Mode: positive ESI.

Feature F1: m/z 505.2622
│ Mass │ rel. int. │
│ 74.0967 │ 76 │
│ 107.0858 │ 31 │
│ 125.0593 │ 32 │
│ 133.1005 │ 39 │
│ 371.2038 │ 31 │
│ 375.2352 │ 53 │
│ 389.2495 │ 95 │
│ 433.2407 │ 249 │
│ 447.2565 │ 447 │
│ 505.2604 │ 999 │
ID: Ion C22H42NaO11+, likely [M+Na]+ of C22H42O11; structure open. Likely class: Carboxylic acids and derivatives. tR 376 s.
Chance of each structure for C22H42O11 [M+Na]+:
  C=CCOCCOCCOCCOCCOCCOCCOCCOCCOCCC(=O)O: 0.42
  CCCCCC(=O)OCCOCCOCCOCCOCCOCCOCCOCC(=O)O: 0.17
  O=C(O)CCOCCOCCOCCOCCOCCOCCOCCOC1CCCCO1: 0.08
  not listed: 0.33

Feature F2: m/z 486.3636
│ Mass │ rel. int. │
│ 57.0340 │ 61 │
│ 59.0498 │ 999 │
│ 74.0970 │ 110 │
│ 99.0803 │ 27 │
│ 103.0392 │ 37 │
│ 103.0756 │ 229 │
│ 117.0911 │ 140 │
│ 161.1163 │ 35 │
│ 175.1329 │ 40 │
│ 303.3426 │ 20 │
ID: Ion C23H52NO9+, likely [M+NH4]+ of C23H48O9; structure open. Likely class: Organooxygen compounds. tR 377 s.
Chance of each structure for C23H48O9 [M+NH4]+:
  CC(O)COC(C)COC(C)COC(C)COC(C)COC(C)COC(C)COCCO (in silico): 0.09
  CC(CO)OCC(C)OCC(C)OCC(C)OCC(C)OCC(C)OCC(C)OCCO (in silico): 0.03
  not listed: 0.88

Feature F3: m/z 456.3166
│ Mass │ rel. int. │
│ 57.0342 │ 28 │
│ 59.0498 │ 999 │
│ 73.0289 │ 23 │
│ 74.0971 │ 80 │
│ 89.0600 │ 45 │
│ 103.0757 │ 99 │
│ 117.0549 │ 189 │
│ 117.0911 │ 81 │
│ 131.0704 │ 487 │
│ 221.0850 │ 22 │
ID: Ion C21H46NO9+, likely [M+NH4]+ of C21H42O9; structure open. tR 379 s.
Chance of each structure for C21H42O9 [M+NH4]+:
  CC(O)COC(C)COC(C)COC(C)COC(C)COC(C)COC(C)C(=O)O (in silico): 0.06
  CC(O)COC(C)COC(C)COC(C)COC(C)COC(C)COCCC(=O)O: 0.04
  not listed: 0.90

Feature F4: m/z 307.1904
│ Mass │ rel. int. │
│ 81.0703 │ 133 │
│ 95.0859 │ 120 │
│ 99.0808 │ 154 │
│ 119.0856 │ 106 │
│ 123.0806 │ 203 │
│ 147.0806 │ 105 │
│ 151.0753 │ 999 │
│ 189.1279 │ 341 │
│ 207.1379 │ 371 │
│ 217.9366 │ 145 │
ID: The ion is C18H27O4+. tR 382 s.

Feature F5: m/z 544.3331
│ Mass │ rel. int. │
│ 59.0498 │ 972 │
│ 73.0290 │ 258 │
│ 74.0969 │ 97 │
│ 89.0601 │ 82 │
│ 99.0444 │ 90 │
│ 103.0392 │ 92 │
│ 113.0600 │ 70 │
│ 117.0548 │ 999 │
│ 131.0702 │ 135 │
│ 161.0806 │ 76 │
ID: Ion C24H50NO12+, likely [M+NH4]+ of C24H46O12; structure open. Likely class: Carboxylic acids and derivatives. tR 383 s.
Chance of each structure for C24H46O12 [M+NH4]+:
  COC(=O)COCCOCCOCCOCCOCCOCCOCCOCCC(=O)OC(C)(C)C: 0.18
  CCOC(=O)CCOCCOCCOCCOCCOCCOCCOCCOCCC(=O)OCC: 0.06
  CC(C)(C)OC(=O)CCOCCOCCOCCOCCOCCOCCOCCOCCC(=O)O: 0.05
  COC(=O)CCOCCOCCOCCOCCOCCOCCOCCOCC(=O)OC(C)(C)C: 0.04
  not listed: 0.67

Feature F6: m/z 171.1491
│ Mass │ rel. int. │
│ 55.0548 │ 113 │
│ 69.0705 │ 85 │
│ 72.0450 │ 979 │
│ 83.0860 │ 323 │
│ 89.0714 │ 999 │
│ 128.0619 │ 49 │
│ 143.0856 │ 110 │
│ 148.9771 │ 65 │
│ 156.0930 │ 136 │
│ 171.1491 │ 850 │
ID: Ion C9H19N2O+, likely [M+H]+ of C9H18N2O; structure open. tR 384 s.
Chance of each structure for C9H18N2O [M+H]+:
  3-Cyclohexyl-1,1-dimethylurea, CN(C)C(=O)NC1CCCCC1: 0.37
  not listed: 0.63

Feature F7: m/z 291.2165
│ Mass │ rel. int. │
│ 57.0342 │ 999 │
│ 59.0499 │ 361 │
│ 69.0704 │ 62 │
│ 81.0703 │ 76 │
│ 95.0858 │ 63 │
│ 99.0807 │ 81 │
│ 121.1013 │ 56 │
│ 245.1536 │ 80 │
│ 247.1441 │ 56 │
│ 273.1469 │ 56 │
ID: Ion C15H31O5+, likely [M+H]+ of C15H30O5; structure open. tR 389 s.
Chance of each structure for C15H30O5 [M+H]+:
  C=CCOCC(C)OCC(C)OCC(C)OCC(C)O: 0.32
  not listed: 0.68

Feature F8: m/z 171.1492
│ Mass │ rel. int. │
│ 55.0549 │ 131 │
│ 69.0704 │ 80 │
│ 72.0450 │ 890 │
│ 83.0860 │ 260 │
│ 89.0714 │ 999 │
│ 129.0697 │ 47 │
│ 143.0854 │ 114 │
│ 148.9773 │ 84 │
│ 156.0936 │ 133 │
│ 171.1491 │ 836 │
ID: Ion C9H19N2O+, likely [M+H]+ of C9H18N2O; structure open. tR 389 s.
Chance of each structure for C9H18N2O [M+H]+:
  3-Cyclohexyl-1,1-dimethylurea, CN(C)C(=O)NC1CCCCC1: 0.37
  not listed: 0.63

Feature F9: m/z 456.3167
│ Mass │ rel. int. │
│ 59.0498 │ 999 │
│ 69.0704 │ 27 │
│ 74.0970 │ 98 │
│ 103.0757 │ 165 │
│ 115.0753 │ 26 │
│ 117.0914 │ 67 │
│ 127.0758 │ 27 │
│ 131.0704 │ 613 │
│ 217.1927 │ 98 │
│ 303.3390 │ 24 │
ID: Ion C21H46NO9+, likely [M+NH4]+ of C21H42O9; structure open. tR 391 s.
Chance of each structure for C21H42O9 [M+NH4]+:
  CC(O)COC(C)COC(C)COC(C)COC(C)COC(C)COC(C)C(=O)O (in silico): 0.06
  CC(O)COC(C)COC(C)COC(C)COC(C)COC(C)COCCC(=O)O: 0.04
  not listed: 0.90

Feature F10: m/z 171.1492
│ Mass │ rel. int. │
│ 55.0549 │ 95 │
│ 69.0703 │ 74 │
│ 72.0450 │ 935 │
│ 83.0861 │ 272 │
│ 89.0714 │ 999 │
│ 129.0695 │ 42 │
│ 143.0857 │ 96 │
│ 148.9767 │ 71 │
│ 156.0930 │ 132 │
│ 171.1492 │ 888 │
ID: Ion C9H19N2O+, likely [M+H]+ of C9H18N2O; structure open. tR 395 s.
Chance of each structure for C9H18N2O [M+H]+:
  3-Cyclohexyl-1,1-dimethylurea, CN(C)C(=O)NC1CCCCC1: 0.37
  not listed: 0.63

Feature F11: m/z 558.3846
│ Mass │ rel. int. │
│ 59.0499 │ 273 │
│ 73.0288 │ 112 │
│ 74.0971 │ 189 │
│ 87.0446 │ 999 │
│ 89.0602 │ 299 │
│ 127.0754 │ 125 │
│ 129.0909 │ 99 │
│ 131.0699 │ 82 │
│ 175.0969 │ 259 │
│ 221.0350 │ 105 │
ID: Ion C26H56NO11+, likely [M+NH4]+ of C26H52O11; structure open. tR 401 s.

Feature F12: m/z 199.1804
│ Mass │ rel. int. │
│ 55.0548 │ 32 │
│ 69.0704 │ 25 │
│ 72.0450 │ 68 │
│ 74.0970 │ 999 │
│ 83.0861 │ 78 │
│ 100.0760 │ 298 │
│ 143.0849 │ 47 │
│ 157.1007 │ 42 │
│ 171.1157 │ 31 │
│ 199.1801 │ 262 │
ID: Ion C11H23N2O+, likely [M+H]+ of C11H22N2O; structure open. Likely class: Organic carbonic acids and derivatives. tR 405 s.
Chance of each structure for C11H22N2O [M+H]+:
  3-cyclohexyl-1,1-diethylurea, CCN(CC)C(=O)NC1CCCCC1: 0.20
  not listed: 0.80

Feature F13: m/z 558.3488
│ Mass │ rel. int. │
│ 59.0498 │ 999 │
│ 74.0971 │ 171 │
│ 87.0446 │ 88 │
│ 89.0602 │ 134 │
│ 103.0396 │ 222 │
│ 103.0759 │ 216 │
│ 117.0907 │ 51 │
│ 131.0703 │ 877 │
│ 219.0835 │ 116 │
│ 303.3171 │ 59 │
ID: Ion C25H52NO12+, likely [M+NH4]+ of C25H48O12; structure open. Likely class: Carboxylic acids and derivatives. tR 408 s.
Chance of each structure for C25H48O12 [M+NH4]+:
  CCOC(=O)CCOCCOCCOCCOCCOCCOCCOCCOCC(=O)OC(C)(C)C: 0.06
  CCOC(=O)COCCOCCOCCOCCOCCOCCOCCOCCC(=O)OC(C)(C)C (in silico): 0.05
  not listed: 0.89

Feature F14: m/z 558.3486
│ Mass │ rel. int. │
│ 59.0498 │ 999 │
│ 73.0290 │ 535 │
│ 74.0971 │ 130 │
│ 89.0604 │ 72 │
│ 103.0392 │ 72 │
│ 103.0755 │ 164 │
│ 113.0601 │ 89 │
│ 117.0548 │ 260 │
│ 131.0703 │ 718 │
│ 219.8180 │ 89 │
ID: Ion C25H52NO12+, likely [M+NH4]+ of C25H48O12; structure open. Likely class: Carboxylic acids and derivatives. tR 414 s.
Chance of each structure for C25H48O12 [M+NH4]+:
  CCOC(=O)CCOCCOCCOCCOCCOCCOCCOCCOCC(=O)OC(C)(C)C: 0.06
  CCOC(=O)COCCOCCOCCOCCOCCOCCOCCOCCC(=O)OC(C)(C)C (in silico): 0.05
  not listed: 0.89

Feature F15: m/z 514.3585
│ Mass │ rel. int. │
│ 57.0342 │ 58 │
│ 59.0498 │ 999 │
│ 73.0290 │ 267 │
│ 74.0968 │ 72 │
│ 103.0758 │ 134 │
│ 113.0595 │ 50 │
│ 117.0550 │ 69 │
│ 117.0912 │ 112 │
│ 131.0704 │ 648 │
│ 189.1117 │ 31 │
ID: Ion C24H52NO10+, likely [M+NH4]+ of C24H48O10; structure open. tR 416 s.
Chance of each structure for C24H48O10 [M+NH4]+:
  CC(O)COC(C)COC(C)COC(C)COC(C)COC(C)COC(C)COC(C)C(=O)O (in silico): 0.16
  CC(O)COC(C)COC(C)COC(C)C(=O)OC(C)COC(C)COC(C)COC(C)CO: 0.08
  CC(O)COC(C)COC(C)COC(C)COC(C)COC(C)COC(C)COCCC(=O)O: 0.04
  not listed: 0.72

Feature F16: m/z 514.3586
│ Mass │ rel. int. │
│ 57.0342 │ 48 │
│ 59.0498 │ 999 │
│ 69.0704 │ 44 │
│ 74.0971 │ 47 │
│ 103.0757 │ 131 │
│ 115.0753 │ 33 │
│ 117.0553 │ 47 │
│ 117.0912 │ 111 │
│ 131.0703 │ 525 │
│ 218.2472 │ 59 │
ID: Ion C24H52NO10+, likely [M+NH4]+ of C24H48O10; structure open. tR 422 s.
Chance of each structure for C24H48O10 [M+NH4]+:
  CC(O)COC(C)COC(C)COC(C)COC(C)COC(C)COC(C)COC(C)C(=O)O (in silico): 0.16
  CC(O)COC(C)COC(C)COC(C)C(=O)OC(C)COC(C)COC(C)COC(C)CO: 0.08
  CC(O)COC(C)COC(C)COC(C)COC(C)COC(C)COC(C)COCCC(=O)O: 0.04
  not listed: 0.72

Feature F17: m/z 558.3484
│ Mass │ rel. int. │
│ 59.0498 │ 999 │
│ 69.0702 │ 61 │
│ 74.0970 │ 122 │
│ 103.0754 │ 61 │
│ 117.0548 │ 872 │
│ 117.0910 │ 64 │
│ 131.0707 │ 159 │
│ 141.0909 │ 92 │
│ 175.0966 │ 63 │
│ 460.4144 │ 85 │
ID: Ion C25H52NO12+, likely [M+NH4]+ of C25H48O12; structure open. tR 425 s.

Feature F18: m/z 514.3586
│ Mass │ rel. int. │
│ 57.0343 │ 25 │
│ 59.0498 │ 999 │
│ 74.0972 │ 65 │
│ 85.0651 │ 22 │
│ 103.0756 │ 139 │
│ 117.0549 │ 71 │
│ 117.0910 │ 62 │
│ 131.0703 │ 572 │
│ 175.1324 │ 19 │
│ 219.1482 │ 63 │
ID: Ion C24H52NO10+, likely [M+NH4]+ of C24H48O10; structure open. tR 433 s.
Chance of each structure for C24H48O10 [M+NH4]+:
  CC(O)COC(C)COC(C)COC(C)COC(C)COC(C)COC(C)COC(C)C(=O)O (in silico): 0.16
  CC(O)COC(C)COC(C)COC(C)C(=O)OC(C)COC(C)COC(C)COC(C)CO: 0.08
  CC(O)COC(C)COC(C)COC(C)COC(C)COC(C)COC(C)COCCC(=O)O: 0.04
  not listed: 0.72

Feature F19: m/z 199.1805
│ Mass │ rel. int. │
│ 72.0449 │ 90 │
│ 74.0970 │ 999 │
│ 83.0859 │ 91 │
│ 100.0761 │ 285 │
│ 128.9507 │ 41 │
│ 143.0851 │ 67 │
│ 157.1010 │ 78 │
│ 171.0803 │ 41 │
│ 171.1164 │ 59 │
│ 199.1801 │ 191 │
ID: Ion C11H23N2O+, likely [M+H]+ of C11H22N2O; structure open. Likely class: Organic carbonic acids and derivatives. tR 433 s.
Chance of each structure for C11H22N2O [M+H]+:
  3-cyclohexyl-1,1-diethylurea, CCN(CC)C(=O)NC1CCCCC1: 0.46
  not listed: 0.54

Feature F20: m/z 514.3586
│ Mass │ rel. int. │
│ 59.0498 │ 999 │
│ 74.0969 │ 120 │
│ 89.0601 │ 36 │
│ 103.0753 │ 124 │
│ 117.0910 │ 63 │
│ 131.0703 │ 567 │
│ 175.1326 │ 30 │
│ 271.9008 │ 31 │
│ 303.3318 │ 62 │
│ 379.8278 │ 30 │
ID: Ion C24H52NO10+, likely [M+NH4]+ of C24H48O10; structure open. tR 439 s.
Chance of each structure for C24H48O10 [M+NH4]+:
  CC(O)COC(C)COC(C)COC(C)COC(C)COC(C)COC(C)COC(C)C(=O)O (in silico): 0.16
  CC(O)COC(C)COC(C)COC(C)C(=O)OC(C)COC(C)COC(C)COC(C)CO: 0.08
  CC(O)COC(C)COC(C)COC(C)COC(C)COC(C)COC(C)COCCC(=O)O: 0.04
  not listed: 0.72

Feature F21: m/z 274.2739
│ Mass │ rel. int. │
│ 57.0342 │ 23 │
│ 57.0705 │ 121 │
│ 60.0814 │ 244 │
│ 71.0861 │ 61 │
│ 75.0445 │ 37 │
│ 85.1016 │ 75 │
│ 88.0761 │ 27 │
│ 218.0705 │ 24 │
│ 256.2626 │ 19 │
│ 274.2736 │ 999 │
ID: The ion is C16H36NO2+. tR 439 s.

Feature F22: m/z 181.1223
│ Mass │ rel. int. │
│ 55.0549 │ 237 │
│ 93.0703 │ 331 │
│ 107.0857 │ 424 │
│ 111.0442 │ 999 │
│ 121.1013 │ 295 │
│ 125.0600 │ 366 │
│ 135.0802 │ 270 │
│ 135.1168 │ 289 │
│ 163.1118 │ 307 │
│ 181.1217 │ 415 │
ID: Ion C11H17O2+, likely [M+H]+ of C11H16O2; structure open. tR 440 s.

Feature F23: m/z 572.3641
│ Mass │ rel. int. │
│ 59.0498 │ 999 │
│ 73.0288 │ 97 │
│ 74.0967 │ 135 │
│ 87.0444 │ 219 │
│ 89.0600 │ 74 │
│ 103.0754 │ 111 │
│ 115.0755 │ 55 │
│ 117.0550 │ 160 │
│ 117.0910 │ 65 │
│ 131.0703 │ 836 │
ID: Ion C26H54NO12+, likely [M+NH4]+ of C26H50O12; structure open. tR 443 s.

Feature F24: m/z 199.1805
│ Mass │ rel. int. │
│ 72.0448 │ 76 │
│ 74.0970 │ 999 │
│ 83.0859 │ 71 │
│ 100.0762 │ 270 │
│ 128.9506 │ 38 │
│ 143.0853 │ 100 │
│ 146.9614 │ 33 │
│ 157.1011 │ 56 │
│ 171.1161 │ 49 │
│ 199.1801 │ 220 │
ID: Ion C11H23N2O+, likely [M+H]+ of C11H22N2O; structure open. Likely class: Organic carbonic acids and derivatives. tR 444 s.
Chance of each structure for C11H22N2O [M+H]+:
  3-cyclohexyl-1,1-diethylurea, CCN(CC)C(=O)NC1CCCCC1: 0.46
  not listed: 0.54

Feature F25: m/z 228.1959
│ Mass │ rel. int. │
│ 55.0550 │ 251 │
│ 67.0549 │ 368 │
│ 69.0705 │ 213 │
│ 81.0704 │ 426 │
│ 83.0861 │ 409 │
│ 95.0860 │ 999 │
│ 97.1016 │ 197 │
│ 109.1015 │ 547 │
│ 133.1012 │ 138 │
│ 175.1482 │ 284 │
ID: The ion is C13H26NO2+. Likely class: Fatty Acyls. tR 445 s.

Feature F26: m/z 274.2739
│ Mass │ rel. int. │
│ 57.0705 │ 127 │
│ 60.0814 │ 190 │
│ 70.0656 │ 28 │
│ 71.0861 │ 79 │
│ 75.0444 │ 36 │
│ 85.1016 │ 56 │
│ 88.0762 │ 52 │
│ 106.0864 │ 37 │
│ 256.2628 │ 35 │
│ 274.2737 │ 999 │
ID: The ion is C16H36NO2+. tR 445 s.

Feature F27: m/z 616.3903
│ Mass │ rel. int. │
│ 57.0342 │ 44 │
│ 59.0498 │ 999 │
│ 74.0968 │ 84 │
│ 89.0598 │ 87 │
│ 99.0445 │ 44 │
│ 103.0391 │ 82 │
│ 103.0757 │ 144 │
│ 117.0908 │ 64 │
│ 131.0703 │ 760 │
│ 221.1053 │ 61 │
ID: Ion C28H58NO13+, likely [M+NH4]+ of C28H54O13; structure open. Likely class: Carboxylic acids and derivatives. tR 447 s.
Chance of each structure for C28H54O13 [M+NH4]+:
  CC(C)(C)OC(=O)COCCOCCOCCOCCOCCOCCOCCOCCOCC(=O)OC(C)(C)C: 0.12
  not listed: 0.88

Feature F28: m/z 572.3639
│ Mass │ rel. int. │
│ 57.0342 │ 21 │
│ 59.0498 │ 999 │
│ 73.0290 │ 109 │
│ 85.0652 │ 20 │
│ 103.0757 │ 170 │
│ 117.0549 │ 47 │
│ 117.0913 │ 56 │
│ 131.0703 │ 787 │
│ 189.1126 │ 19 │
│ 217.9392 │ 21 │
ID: Ion C26H54NO12+, likely [M+NH4]+ of C26H50O12; structure open. tR 449 s.

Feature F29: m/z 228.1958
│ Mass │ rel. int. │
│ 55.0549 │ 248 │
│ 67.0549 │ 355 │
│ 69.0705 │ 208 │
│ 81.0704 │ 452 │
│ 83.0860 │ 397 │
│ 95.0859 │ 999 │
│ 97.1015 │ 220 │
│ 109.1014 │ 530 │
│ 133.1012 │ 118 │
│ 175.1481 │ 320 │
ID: The ion is C13H26NO2+. Likely class: Fatty Acyls. tR 450 s.

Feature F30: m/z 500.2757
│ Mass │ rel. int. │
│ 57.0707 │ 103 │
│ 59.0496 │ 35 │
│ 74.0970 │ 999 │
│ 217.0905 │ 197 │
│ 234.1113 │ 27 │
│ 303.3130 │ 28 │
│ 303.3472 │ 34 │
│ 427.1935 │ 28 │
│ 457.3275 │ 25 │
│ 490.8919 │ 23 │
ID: No confident match or formula. tR 452 s.

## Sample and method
Source given for the study: environmental samples
Instrument: Q Exactive HF
Preparation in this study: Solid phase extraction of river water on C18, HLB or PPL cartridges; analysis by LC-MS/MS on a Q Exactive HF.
Extract: PPL solid phase extraction
Material: river water dissolved organic matter
Study: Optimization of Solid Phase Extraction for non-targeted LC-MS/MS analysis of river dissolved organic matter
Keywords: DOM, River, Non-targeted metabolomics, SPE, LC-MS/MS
